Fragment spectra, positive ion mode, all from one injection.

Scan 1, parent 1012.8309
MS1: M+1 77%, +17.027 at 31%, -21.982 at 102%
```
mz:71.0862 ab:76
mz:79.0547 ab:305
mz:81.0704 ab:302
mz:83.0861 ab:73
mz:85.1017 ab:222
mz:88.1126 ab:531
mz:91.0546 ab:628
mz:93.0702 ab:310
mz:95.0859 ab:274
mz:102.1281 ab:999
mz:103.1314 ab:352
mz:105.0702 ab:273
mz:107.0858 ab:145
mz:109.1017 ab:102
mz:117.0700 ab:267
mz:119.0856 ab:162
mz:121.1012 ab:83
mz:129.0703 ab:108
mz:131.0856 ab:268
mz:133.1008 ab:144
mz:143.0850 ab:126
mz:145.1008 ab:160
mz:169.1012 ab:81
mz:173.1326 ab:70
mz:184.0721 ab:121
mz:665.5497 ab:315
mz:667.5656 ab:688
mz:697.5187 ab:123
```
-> The ion is C66H110NO6+. Likely class: Glycerolipids. Observed at 961 s. CE 40.
Peak formulas, by exact mass: 697.5187: C47H69O4+; 667.5656: C44H75O4+; 665.5497: C44H73O4+; 173.1326: C13H17+; 169.1012: C13H13+; 145.1008: C11H13+; 143.0850: C11H11+; 133.1008: C10H13+; 131.0856: C10H11+; 129.0703: C10H9+; 121.1012: C9H13+; 119.0856: C9H11+; 117.0700: C9H9+; 109.1017: C8H13+; 107.0858: C8H11+; 105.0702: C8H9+; 95.0859: C7H11+; 93.0702: C7H9+; 91.0546: C7H7+; 85.1017: C6H13+; 83.0861: C6H11+; 81.0704: C6H9+; 79.0547: C6H7+; 71.0862: C5H11+

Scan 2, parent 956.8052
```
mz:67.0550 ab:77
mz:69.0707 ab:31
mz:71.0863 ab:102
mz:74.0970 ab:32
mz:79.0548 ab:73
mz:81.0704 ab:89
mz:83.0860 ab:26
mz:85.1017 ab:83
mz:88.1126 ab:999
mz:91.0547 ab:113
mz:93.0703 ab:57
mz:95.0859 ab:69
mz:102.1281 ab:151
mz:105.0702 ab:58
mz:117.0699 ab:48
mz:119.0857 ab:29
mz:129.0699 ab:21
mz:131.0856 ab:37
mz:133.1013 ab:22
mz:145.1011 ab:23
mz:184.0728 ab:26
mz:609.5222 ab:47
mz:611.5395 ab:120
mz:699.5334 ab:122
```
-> The ion is C63H106NO5+. Another ion of the same compound would help confirm this. Observed at 958 s. CE 40.
Peak formulas, by exact mass: 699.5334: C47H71O4+; 611.5395: C41H71O3+; 117.0699: C9H9+; 105.0702: C8H9+; 102.1281: C6H16N+; 95.0859: C7H11+; 93.0703: C7H9+; 91.0547: C7H7+; 88.1126: C5H14N+; 85.1017: C6H13+; 81.0704: C6H9+; 79.0548: C6H7+; 71.0863: C5H11+; 67.0550: C5H7+

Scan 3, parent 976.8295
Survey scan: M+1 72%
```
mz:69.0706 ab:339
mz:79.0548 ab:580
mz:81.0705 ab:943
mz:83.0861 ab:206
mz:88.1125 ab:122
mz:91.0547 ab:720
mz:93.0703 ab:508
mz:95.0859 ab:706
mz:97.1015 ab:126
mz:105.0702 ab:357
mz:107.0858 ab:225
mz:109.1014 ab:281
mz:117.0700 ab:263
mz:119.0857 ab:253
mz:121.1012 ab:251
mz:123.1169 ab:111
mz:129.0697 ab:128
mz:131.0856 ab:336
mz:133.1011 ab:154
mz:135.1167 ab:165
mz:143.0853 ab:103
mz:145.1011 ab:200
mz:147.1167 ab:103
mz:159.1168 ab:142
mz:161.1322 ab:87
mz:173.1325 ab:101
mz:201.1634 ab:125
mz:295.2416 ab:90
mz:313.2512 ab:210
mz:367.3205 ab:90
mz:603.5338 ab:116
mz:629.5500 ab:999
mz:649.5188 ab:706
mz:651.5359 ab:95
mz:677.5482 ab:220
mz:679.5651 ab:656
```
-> The ion is C63H110NO6+. Likely class: Glycerolipids. Observed at 963 s. CE 40.
Peak formulas, by exact mass: 679.5651: C45H75O4+; 651.5359: C43H71O4+; 649.5188: C43H69O4+; 629.5500: C41H73O4+; 603.5338: C39H71O4+; 367.3205: C23H43O3+; 295.2416: C22H31+; 201.1634: C15H21+; 173.1325: C13H17+; 161.1322: C12H17+; 159.1168: C12H15+; 147.1167: C11H15+; 145.1011: C11H13+; 143.0853: C11H11+; 135.1167: C10H15+; 133.1011: C10H13+; 131.0856: C10H11+; 129.0697: C10H9+; 123.1169: C9H15+; 121.1012: C9H13+; 119.0857: C9H11+; 117.0700: C9H9+; 109.1014: C8H13+; 107.0858: C8H11+; 105.0702: C8H9+; 97.1015: C7H13+; 95.0859: C7H11+; 93.0703: C7H9+; 91.0547: C7H7+; 83.0861: C6H11+; 81.0705: C6H9+; 79.0548: C6H7+; 69.0706: C5H9+

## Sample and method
Sample origin: Mus musculus
MS platform: Thermo Q Exactive Plus Orbitrap
This injection: treatment: sham surgery (control); time: 3 days post-surgery; material: heart; genotype: Fgf21 floxed control (wild type); method: positive ion mode, reversed phase C18; sample source: Heart
Study: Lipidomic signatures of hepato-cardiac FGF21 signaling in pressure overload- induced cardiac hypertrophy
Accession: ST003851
